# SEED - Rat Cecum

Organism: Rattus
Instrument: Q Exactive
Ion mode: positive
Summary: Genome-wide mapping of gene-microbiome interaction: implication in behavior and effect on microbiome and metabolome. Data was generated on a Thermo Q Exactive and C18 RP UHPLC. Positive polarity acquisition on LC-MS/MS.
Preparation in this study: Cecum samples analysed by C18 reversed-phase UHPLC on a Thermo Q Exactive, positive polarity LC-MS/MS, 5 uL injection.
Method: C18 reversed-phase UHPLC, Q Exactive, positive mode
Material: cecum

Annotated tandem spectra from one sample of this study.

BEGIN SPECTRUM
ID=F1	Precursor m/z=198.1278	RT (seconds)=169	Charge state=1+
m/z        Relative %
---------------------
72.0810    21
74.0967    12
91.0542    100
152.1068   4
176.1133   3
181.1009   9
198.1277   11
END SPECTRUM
Ion formula C14H16N+; adduct and structure open. Likely class: Benzene and substituted derivatives. (p = 1.00).
Peak formulas, by exact mass: 72.0810 C4H10N+; 91.0542 C7H7+; 181.1009 C14H13+; 198.1277 C14H16N+ (precursor)

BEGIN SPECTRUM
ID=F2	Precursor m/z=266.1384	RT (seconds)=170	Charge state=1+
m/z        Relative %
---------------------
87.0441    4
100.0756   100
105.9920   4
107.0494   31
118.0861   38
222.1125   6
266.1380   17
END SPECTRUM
Ion formula C14H20NO4+; adduct and structure open. (p = 1.00).
Peak formulas, by exact mass: 87.0441 C4H7O2+; 100.0756 C5H10NO+; 107.0494 C7H7O+; 118.0861 C5H12NO2+; 222.1125 C12H16NO3+; 266.1380 C14H20NO4+ (precursor)

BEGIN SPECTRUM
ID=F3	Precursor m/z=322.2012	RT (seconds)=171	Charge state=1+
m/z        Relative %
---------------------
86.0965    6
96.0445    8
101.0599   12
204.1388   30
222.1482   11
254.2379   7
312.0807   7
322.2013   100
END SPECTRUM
Ion formula C18H28NO4+; adduct and structure open. (p = 0.99).
Peak formulas, by exact mass: 86.0965 C5H12N+; 96.0445 C5H6NO+; 101.0599 C5H9O2+; 204.1388 C13H18NO+; 222.1482 C13H20NO2+; 322.2013 C18H28NO4+ (precursor)

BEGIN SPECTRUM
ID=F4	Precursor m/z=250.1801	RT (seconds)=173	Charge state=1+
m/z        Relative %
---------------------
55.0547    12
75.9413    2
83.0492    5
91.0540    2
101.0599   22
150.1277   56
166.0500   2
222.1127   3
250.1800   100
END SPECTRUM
Ion formula C15H24NO2+; adduct and structure open. (p = 1.00).
Peak formulas, by exact mass: 55.0547 C4H7+; 83.0492 C5H7O+; 91.0540 C7H7+; 101.0599 C5H9O2+; 150.1277 C10H16N+; 250.1800 C15H24NO2+ (precursor)

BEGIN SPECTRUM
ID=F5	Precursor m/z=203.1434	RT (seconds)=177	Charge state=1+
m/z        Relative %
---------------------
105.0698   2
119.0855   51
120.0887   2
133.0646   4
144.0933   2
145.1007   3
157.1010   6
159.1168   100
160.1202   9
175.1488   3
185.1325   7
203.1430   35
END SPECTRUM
Ion formula C14H19O+; adduct and structure open. Possibly formed in the source. (p = 0.99).
Peak formulas, by exact mass: 119.0855 C9H11+; 157.1010 C12H13+; 159.1168 C12H15+; 185.1325 C14H17+; 203.1430 C14H19O+ (precursor)
